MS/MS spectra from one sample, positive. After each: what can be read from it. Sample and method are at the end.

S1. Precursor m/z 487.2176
102.057 5 C4H8NO2+
120.081 100 C8H10N+
121.084 11
147.077 8 C5H11N2O3+
157.060 5 C6H9N2O3+
166.086 5
175.071 6 C6H11N2O4+
188.071 5 C11H10NO2+
207.113 13 C11H15N2O2+
313.154 8
-> C24H31N4O7+; most likely C24H30N4O7 as [M+H]+. No structure assigned. Likely class: Polypeptides. Retention time: 217 s.
Chance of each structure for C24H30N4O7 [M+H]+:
  0.21 NC(CO)C(=O)NC(CO)C(=O)NC(Cc1ccccc1)C(=O)NC(Cc1ccccc1)C(=O)O (in silico)
  0.79 not listed

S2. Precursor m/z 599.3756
70.066 6 C4H8N+
183.149 46 C10H19N2O+
184.153 6
187.144 44 C9H19N2O2+
188.148 6
189.124 12 C8H17N2O3+
211.144 36 C11H19N2O2+
215.139 48 C10H19N2O3+
286.176 100
287.179 16
-> C28H51N6O8+; most likely C28H50N6O8 as [M+H]+. No structure assigned. Likely class: Polypeptides. Retention time: 220 s.

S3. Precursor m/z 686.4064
86.097 13 C5H12N+
183.149 25 C10H19N2O+
189.087 13 C7H13N2O4+
211.144 25 C11H19N2O2+
284.160 74
285.163 14
286.176 100
287.179 16
302.171 39
401.238 15
-> C31H56N7O10+; most likely C31H55N7O10 as [M+H]+. No structure assigned. Likely class: Carboxylic acids and derivatives. Retention time: 222 s.

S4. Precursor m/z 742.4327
183.149 36 C10H19N2O+
211.144 100 C11H19N2O2+
310.213 100
311.216 17
312.156 47
423.296 23
425.239 54
524.308 50
528.338 45
529.342 16
-> C34H60N7O11+; most likely C34H59N7O11 as [M+H]+. No structure assigned. Retention time: 226 s.

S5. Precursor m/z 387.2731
178.120 23 C9H17NNaO+
179.123 3
205.131 100 C10H18N2NaO+
206.134 11
-> The ion is C20H36N4NaO2+. Retention time: 231 s.

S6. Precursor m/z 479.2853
86.097 13 C5H12N+
120.081 100 C8H10N+
121.084 9
132.102 5 C6H14NO2+
173.129 77 C8H17N2O2+
174.132 7
201.123 17 C9H17N2O3+
233.166 7 C14H21N2O+
279.170 23
280.173 4
-> C24H39N4O6+; most likely C24H38N4O6 as [M+H]+. No structure assigned. Likely class: Polypeptides. Retention time: 241 s.

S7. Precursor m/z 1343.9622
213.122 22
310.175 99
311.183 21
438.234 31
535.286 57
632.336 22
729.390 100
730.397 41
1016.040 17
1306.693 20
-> Not annotated. Retention time: 270 s.

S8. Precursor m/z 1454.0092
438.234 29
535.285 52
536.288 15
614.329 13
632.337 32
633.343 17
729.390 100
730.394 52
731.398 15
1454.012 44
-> Unknown. Retention time: 273 s.

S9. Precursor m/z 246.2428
70.065 6
88.077 11
102.092 6
106.087 8
202.216 5 C12H28NO+
228.232 32 C14H30NO+
229.232 5
246.244 100 C14H32NO2+ (precursor)
-> The ion is C14H32NO2+. Likely class: Fatty Acyls. Retention time: 281 s.

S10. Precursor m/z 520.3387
86.097 4 C5H12N+
104.108 23 C5H14NO+
125.000 5 C2H6O4P+
184.074 100 C5H15NO4P+
185.075 5
258.111 2
337.273 3
502.329 6 C26H49NO6P+
503.328 3
520.340 18 C26H51NO7P+ (precursor)
-> lysophosphatidylcholine; LPC 18:2; C26H50NO7P; [M+H]+. Retention time: 386 s.

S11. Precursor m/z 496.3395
86.097 4 C5H12N+
104.108 25 C5H14NO+
125.001 7 C2H6O4P+
184.074 100 C5H15NO4P+
185.076 4
258.111 4
313.275 4 C19H37O3+
478.325 4 C24H49NO6P+
496.337 15 C24H51NO7P+ (precursor)
-> lysophosphatidylcholine; LPC 16:0; C24H50NO7P; [M+H]+. Retention time: 399 s.

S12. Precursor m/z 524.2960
88.041 11 C3H6NO2+
98.986 8 H4O4P+
106.051 8 C3H8NO3+
155.010 9 C3H8O5P+
173.024 8
184.069 6
339.290 100 C21H39O3+
340.293 20
352.285 11 C21H38NO3+
353.283 7 C18H42O4P+
-> C24H46NO9P, [M+H]+: LPS 18:1 or an isomer (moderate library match). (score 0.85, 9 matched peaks). Retention time: 399 s.

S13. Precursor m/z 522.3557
86.097 5 C5H12N+
104.108 20 C5H14NO+
105.110 2
125.000 6 C2H6O4P+
184.074 100 C5H15NO4P+
185.079 8
339.159 2
339.293 2
504.343 6 C26H51NO6P+
522.356 14 C26H53NO7P+ (precursor)
-> Lipid: LPC 18:1 (C26H52NO7P, [M+H]+). The chain is known only by its carbons and double bonds. Retention time: 409 s.

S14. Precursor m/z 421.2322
141.089 4 C6H14NaO2+
146.982 30 C2H5NaO4P+
164.999 2
203.046 10
221.055 25
222.060 2
321.144 66 C12H27NaO6P+
322.148 6
419.184 33
421.232 100 C18H39NaO7P+ (precursor)
-> C18H39NaO7P+; most likely C18H39O7P as [M+Na]+. No structure assigned. Retention time: 410 s.
Chance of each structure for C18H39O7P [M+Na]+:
  0.17 Tri(butoxyethyl)phosphate, CCCCOCCOP(=O)(OCCOCCCC)OCCOCCCC
  0.83 not listed

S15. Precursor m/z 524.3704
86.098 4
104.107 25 C5H14NO+
105.110 3
125.000 9 C2H6O4P+
184.074 100 C5H15NO4P+
185.076 8
341.302 3
506.361 5 C26H53NO6P+
524.369 16 C26H55NO7P+ (precursor)
-> [M+H]+ of LPC 18:0, C26H54NO7P (rule-based lipid annotation). Retention time: 439 s.

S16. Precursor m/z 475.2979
251.047 100
252.050 13
269.057 3
307.111 84 C16H20O4P+
308.114 18
363.173 77 C20H28O4P+
364.175 25
365.182 7
419.235 7 C24H36O4P+
420.236 3
-> C28H44O4P+; most likely C28H43O4P as [M+H]+. No structure assigned. Likely class: Organic phosphoric acids and derivatives. Retention time: 475 s.
Chance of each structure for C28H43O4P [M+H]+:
  0.30 bis(2,4-ditert-butylphenyl) hydrogen phosphate, CC(C)(C)c1ccc(OP(=O)(O)Oc2ccc(C(C)(C)C)cc2C(C)(C)C)c(C(C)(C)C)c1
  0.07 bis(2,6-ditert-butylphenyl) hydrogen phosphate, CC(C)(C)c1cccc(C(C)(C)C)c1OP(=O)(O)Oc1c(C(C)(C)C)cccc1C(C)(C)C
  0.04 CC(C)(C)CC(C)(C)c1ccc(OP(=O)(O)Oc2ccc(C(C)(C)CC(C)(C)C)cc2)cc1
  0.03 bis(3,5-ditert-butylphenyl) hydrogen phosphate, CC(C)(C)c1cc(OP(=O)(O)Oc2cc(C(C)(C)C)cc(C(C)(C)C)c2)cc(C(C)(C)C)c1
  0.56 not listed

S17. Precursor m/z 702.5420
95.086 4
184.073 40 C5H15NO4P+
265.253 4 C18H33O+
266.284 9 C18H36N+
279.268 9 C19H35O+
339.289 100 C21H39O3+
340.292 25
364.261 16
365.264 4
561.523 6 C37H69O3+
-> The ion is C39H77NO7P+. Likely class: Glycerophospholipids. Retention time: 485 s.

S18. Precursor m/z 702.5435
121.102 4
135.117 4
184.073 17 C5H15NO4P+
266.287 7 C18H36N+
279.269 12 C19H35O+
311.258 7 C19H35O3+
339.290 100 C21H39O3+
340.292 27
364.263 16
561.523 7 C37H69O3+
-> The ion is C39H77NO7P+. Likely class: Glycerophospholipids. Retention time: 518 s.

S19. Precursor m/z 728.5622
184.074 100 C5H15NO4P+
185.078 4
339.289 43 C21H39O3+
340.292 12
390.278 8
391.283 2
587.542 2
-> The ion is C41H79NO7P+. Likely class: Glycerophospholipids. Retention time: 522 s.

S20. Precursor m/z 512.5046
102.093 8 C5H12NO+
228.232 9 C14H30NO+
256.263 77 C16H34NO+
257.268 19
274.280 7
283.264 90 C18H35O2+
284.269 13
285.269 6
311.297 11 C20H39O2+
512.502 100 C32H66NO3+ (precursor)
-> The ion is C32H66NO3+. Retention time: 532 s.

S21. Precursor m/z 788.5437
184.074 100 C5H15NO4P+
185.077 6
339.289 2
603.535 22
604.539 10
605.550 10
606.552 5
786.599 4
-> C42H79NO10P+; most likely C42H78NO10P as [M+H]+. No structure assigned. Likely class: Glycerophospholipids. Retention time: 551 s.

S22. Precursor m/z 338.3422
83.086 81 C6H11+
95.087 69 C7H11+
97.101 84 C7H13+
100.076 56 C5H10NO+
114.092 51 C6H12NO+
121.102 58 C9H13+
135.118 100 C10H15+
149.133 86 C11H17+
303.306 60 C22H39+
338.341 97 C22H44NO+ (precursor)
-> C22H43NO, seen as [M+H]+: FA 22:1 amide. Compound class: fatty acid amide. Retention time: 552 s.

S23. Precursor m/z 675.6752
97.102 7 C7H13+
111.118 6 C8H15+
128.108 5 C7H14NO+
135.118 7 C10H15+
149.132 8 C11H17+
303.305 13
321.316 29 C22H41O+
322.318 7
338.342 100 C22H44NO+
339.346 25
-> The ion is C44H87N2O2+. Likely class: Fatty Acyls. Retention time: 554 s.

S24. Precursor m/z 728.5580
184.074 50 C5H15NO4P+
294.316 6 C20H40N+
307.299 11 C21H39O+
337.275 100 C21H37O3+
338.278 29
339.287 15 C21H39O3+
340.291 7
392.292 22
393.296 6
587.538 8
-> The ion is C41H79NO7P+. Retention time: 556 s.

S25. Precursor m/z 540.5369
256.265 85 C16H34NO+
257.266 16
282.279 28 C18H36NO+
283.265 26 C18H35O2+
284.294 30 C18H38NO+
285.299 6
311.294 68 C20H39O2+
312.298 30
538.515 7
540.534 100 C34H70NO3+ (precursor)
-> The ion is C34H70NO3+. Retention time: 561 s.

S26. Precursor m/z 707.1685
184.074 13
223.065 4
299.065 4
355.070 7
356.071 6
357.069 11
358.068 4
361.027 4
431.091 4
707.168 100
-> Unknown. Retention time: 565 s.

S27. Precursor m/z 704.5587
85.101 10 C6H13+
95.087 5 C7H11+
99.119 5 C7H15+
184.074 19 C5H15NO4P+
308.298 11 C20H38NO+
339.288 19 C21H39O3+
355.068 6
563.540 100 C37H71O3+
564.542 47
565.544 10
-> The ion is C39H79NO7P+. Likely class: Glycerophospholipids. Retention time: 583 s.

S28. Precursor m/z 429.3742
149.095 17 C10H13O+
163.112 11 C11H15O+
165.092 100 C10H13O2+
166.095 16
175.115 8
177.089 16
205.123 19 C13H17O2+
275.201 8 C18H27O2+
427.303 10
429.372 11 C29H49O2+ (precursor)
-> The ion is C29H49O2+. Likely class: Prenol lipids. Retention time: 601 s.
Chance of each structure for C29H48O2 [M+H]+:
  0.26 Cc1c(C)c2c(c(C)c1O)CCC(C)(C=CCC(C)CCCC(C)CCCC(C)C)O2
  0.74 not listed

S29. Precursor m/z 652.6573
266.285 25 C18H36N+
267.288 9
284.296 60 C18H38NO+
285.299 11
302.307 12 C18H40NO2+
368.390 23 C24H50NO+
369.387 10
634.650 100 C42H84NO2+
635.655 40
636.655 8
-> Cer 42:0;O2, C42H85NO3, [M+H]+ (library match). Retention time: 618 s.

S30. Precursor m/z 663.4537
383.143 7 C22H24O4P+
439.205 29 C26H32O4P+
440.207 7
495.267 100 C30H40O4P+
496.270 36
551.328 66 C34H48O4P+
552.332 29
607.392 38 C38H56O4P+
608.395 17
663.454 14 C42H64O4P+ (precursor)
-> [M+H]+, C42H63O4P, CC(C)(C)c1ccc(OP(=O)(Oc2ccc(C(C)(C)C)cc2C(C)(C)C)Oc2ccc(C(C)(C)C)cc2C(C)(C)C)c(C(C)(C)C)c1, Tris(2,4-di-tert-butylphenyl)phosphate [level 2] Regioisomers cannot be ruled out by MS2. (Organic acids and derivatives > Organic phosphoric acids and derivatives). Retention time: 660 s.

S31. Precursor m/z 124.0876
66.036 5 C4H4N+
83.062 33 C4H7N2+
94.068 5
106.065 6
107.059 14 C6H7N2+
121.089 8
122.095 10
124.088 100 C6H10N3+ (precursor)
-> The ion is C6H10N3+. Likely class: Diazines. Possibly formed in the source. Retention time: 728 s.

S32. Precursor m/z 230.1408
66.035 3
82.067 3 C5H8N+
107.061 39 C6H7N2+
108.064 4
124.088 82 C6H10N3+
148.087 48 C8H10N3+
149.084 26 C7H9N4+
172.087 6 C10H10N3+
189.115 19 C10H13N4+
230.140 100 C12H16N5+ (precursor)
-> The ion is C12H16N5+. Likely class: Diazines. Retention time: 731 s.

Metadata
Organism: Homo sapiens
Mass spectrometer: maXis
Study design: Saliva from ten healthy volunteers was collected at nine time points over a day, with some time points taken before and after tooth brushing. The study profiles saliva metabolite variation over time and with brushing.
Extract: methanol
Time: time point 6
Material: saliva
Title: SEED - Saliva Metabolomics
